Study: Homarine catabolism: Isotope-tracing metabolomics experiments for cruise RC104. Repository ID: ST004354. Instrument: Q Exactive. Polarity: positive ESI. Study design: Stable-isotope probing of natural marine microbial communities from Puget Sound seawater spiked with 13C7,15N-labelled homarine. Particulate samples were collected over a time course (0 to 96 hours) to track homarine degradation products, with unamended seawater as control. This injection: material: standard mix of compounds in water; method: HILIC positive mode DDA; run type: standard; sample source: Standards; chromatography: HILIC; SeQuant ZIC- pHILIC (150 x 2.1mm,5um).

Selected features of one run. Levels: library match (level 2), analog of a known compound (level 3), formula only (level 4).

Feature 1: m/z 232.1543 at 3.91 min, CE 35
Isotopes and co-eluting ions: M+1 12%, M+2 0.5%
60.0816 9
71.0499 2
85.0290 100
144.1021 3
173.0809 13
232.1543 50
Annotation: C11H22NO4, seen as [M]+: CAR 4:0.
Fragment ions: 232.1543: C11H22NO4+ precursor; 173.0809: C8H13O4+; 144.1021: C7H14NO2+; 85.0290: C4H5O2+; 71.0499: C4H7O+; 60.0816: C3H10N+

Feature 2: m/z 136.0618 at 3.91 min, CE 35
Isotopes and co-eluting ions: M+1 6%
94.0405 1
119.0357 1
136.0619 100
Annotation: The ion is C5H6N5+.
Fragment ions: 136.0619: C5H6N5+ precursor; 119.0357: C5H3N4+; 94.0405: C4H4N3+

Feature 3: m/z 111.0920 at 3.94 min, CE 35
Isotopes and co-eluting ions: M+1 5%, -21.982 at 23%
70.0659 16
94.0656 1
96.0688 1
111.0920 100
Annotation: The ion is C6H11N2+.
Fragment ions: 111.0920: C6H11N2+ precursor; 70.0659: C4H8N+

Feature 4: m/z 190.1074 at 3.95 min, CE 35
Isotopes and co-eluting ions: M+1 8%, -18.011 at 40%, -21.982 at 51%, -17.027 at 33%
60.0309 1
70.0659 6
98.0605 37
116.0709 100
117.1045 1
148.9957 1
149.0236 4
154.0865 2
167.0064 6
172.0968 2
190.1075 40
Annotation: The ion is C8H16NO4+.
Fragment ions: 190.1075: C8H16NO4+ precursor; 116.0709: C5H10NO2+; 98.0605: C5H8NO+; 70.0659: C4H8N+

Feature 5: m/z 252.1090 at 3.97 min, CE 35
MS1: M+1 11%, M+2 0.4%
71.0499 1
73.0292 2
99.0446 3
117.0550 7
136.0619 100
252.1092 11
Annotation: [M+H]+, C10H13N5O3, Nc1ncnc2c1ncn2C1CC(O)C(CO)O1, Deoxyadenosine [level 2].
Fragment ions: 252.1092: C10H14N5O3+ precursor; 136.0619: C5H6N5+ protonated adenine; 117.0550: C5H9O3+ (piece *C1CC(O)C(CO)O1); 99.0446: C5H7O2+; 73.0292: C3H5O2+; 71.0499: C4H7O+

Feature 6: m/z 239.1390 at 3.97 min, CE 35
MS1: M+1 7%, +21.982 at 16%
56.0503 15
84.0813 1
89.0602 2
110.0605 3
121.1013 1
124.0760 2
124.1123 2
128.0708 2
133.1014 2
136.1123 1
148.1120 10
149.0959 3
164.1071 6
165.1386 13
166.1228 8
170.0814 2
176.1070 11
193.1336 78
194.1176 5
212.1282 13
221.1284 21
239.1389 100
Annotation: The ion is C12H19N2O3+. Likely class: Carboxylic acids and derivatives.
Fragment ions: 239.1389: C12H19N2O3+ precursor; 221.1284: C12H17N2O2+; 212.1282: C11H18NO3+; 194.1176: C11H16NO2+; 193.1336: C11H17N2O+; 176.1070: C11H14NO+; 166.1228: C10H16NO+; 165.1386: C10H17N2+; 164.1071: C10H14NO+; 149.0959: C10H13O+; 148.1120: C10H14N+; 110.0605: C6H8NO+; 56.0503: C3H6N+

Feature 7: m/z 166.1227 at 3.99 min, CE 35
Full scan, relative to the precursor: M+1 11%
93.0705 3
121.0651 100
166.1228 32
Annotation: The ion is C10H16NO+.
Fragment ions: 166.1228: C10H16NO+ precursor; 121.0651: C8H9O+

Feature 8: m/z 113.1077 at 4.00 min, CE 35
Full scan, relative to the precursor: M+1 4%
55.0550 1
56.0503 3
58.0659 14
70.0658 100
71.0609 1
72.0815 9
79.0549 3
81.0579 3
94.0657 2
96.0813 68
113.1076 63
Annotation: Ion C6H13N2+, likely [M+H]+ of C6H12N2; structure open.
Fragment ions: 113.1076: C6H13N2+ precursor; 96.0813: C6H10N+; 72.0815: C4H10N+; 70.0658: C4H8N+; 58.0659: C3H8N+

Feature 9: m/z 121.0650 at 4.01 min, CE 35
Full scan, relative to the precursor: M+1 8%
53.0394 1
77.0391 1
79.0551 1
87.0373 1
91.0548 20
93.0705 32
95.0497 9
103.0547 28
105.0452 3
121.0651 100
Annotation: The ion is C8H9O+.
Fragment ions: 121.0651: C8H9O+ precursor; 103.0547: C8H7+; 95.0497: C6H7O+; 93.0705: C7H9+; 91.0548: C7H7+

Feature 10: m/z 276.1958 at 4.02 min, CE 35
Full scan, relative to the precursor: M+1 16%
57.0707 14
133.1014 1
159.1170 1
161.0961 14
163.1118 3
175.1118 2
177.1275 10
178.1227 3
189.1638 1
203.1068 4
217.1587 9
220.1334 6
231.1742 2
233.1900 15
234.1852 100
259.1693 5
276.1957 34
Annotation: The ion is C17H26NO2+.
Fragment ions: 276.1957: C17H26NO2+ precursor; 259.1693: C17H23O2+; 234.1852: C15H24NO+; 233.1900: C16H25O+; 220.1334: C13H18NO2+; 217.1587: C15H21O+; 177.1275: C12H17O+; 161.0961: C11H13O+; 57.0707: C4H9+
Possible structures for C17H25NO2 [M+H]+ (probability): CC(C)(C)c1cc(C2CC(=O)N2)cc(C(C)(C)C)c1O (in silico) (10%); 3-(3,5-ditert-butyl-2-hydroxyphenyl)prop-2-enamide, CC(C)(C)c1cc(C=CC(N)=O)c(O)c(C(C)(C)C)c1 (3%); other (87%)

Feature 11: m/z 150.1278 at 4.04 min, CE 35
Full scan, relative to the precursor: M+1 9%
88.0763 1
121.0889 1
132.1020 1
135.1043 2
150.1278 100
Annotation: The ion is C10H16N+.
Fragment ions: 150.1278: C10H16N+ precursor; 135.1043: C9H13N+•; 121.0889: C8H11N+•

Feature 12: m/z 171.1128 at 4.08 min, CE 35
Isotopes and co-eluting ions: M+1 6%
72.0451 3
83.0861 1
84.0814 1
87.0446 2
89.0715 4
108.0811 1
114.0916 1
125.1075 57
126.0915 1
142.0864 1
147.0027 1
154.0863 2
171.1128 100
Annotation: Ion C8H15N2O2+, likely [M+H]+ of C8H14N2O2; structure open. Likely class: Carboxylic acids and derivatives.
Fragment ions: 171.1128: C8H15N2O2+ precursor; 154.0863: C8H12NO2+; 125.1075: C7H13N2+; 89.0715: C3H9N2O+; 72.0451: C3H6NO+

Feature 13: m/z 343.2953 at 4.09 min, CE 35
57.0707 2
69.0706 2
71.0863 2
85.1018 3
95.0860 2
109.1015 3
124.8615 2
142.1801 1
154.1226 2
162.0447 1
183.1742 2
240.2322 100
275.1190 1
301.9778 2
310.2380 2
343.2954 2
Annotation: C19H39N2O3, seen as [M]+. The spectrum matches Lauramidopropyl betaine, CCCCCCCCCCCC(=O)NCCC[N+](C)(C)CC(=O)O (MSI level 2). The spectrum does not place double bonds or branches.
Fragment ions: 343.2954: C19H39N2O3+ precursor; 240.2322: C15H30NO+; 109.1015: C8H13+; 95.0860: C7H11+; 85.1018: C6H13+; 71.0863: C5H11+; 57.0707: C4H9+

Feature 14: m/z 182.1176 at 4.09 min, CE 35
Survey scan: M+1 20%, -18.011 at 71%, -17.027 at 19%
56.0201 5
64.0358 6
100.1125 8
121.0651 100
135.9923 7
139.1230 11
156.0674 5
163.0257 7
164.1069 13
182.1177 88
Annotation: Ion C10H16NO2+, likely [M+H]+ of C10H15NO2; structure open.
Fragment ions: 182.1177: C10H16NO2+ precursor; 164.1069: C10H14NO+; 121.0651: C8H9O+; 100.1125: C6H14N+
Possible structures for C10H15NO2 [M+H]+ (probability): 4-[2-(2-hydroxyethylamino)ethyl]phenol, OCCNCCc1ccc(O)cc1 (44%); other (56%)

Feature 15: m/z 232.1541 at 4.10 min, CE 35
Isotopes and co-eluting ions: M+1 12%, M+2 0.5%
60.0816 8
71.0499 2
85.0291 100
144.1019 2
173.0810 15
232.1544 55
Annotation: C11H22NO4, seen as [M]+: CAR 4:0.
Fragment ions: 232.1544: C11H22NO4+ precursor; 173.0810: C8H13O4+; 144.1019: C7H14NO2+; 85.0291: C4H5O2+; 71.0499: C4H7O+; 60.0816: C3H10N+

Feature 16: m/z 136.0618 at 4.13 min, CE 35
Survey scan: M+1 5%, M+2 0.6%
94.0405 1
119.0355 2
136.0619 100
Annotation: The ion is C5H6N5+.
Fragment ions: 136.0619: C5H6N5+ precursor; 119.0355: C5H3N4+; 94.0405: C4H4N3+

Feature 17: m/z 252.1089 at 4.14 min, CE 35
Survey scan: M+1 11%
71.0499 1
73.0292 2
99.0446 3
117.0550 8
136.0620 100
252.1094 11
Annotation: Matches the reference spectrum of Deoxyadenosine. Formula C10H13N5O3, ion [M+H]+, structure Nc1ncnc2c1ncn2C1CC(O)C(CO)O1.
Fragment ions: 252.1094: C10H14N5O3+ precursor; 136.0620: C5H6N5+ protonated adenine; 117.0550: C5H9O3+ (piece *C1CC(O)C(CO)O1); 99.0446: C5H7O2+; 73.0292: C3H5O2+; 71.0499: C4H7O+

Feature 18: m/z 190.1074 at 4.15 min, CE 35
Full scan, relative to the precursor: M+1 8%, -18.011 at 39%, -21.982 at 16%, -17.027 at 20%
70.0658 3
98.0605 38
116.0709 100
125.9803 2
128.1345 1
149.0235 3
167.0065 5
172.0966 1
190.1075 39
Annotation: The ion is C8H16NO4+. Likely class: Carboxylic acids and derivatives.
Fragment ions: 190.1075: C8H16NO4+ precursor; 116.0709: C5H10NO2+; 98.0605: C5H8NO+

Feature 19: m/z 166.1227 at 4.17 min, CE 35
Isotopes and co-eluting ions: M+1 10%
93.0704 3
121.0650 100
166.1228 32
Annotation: The ion is C10H16NO+.
Fragment ions: 166.1228: C10H16NO+ precursor; 121.0650: C8H9O+

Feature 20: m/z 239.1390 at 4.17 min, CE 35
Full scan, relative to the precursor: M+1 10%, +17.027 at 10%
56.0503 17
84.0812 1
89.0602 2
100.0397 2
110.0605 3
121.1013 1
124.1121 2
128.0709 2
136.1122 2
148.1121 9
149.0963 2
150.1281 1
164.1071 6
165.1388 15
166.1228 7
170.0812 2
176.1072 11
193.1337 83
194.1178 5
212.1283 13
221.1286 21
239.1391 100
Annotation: The ion is C12H19N2O3+.
Fragment ions: 239.1391: C12H19N2O3+ precursor; 221.1286: C12H17N2O2+; 212.1283: C11H18NO3+; 194.1178: C11H16NO2+; 193.1337: C11H17N2O+; 176.1072: C11H14NO+; 166.1228: C10H16NO+; 165.1388: C10H17N2+; 164.1071: C10H14NO+; 148.1121: C10H14N+; 56.0503: C3H6N+
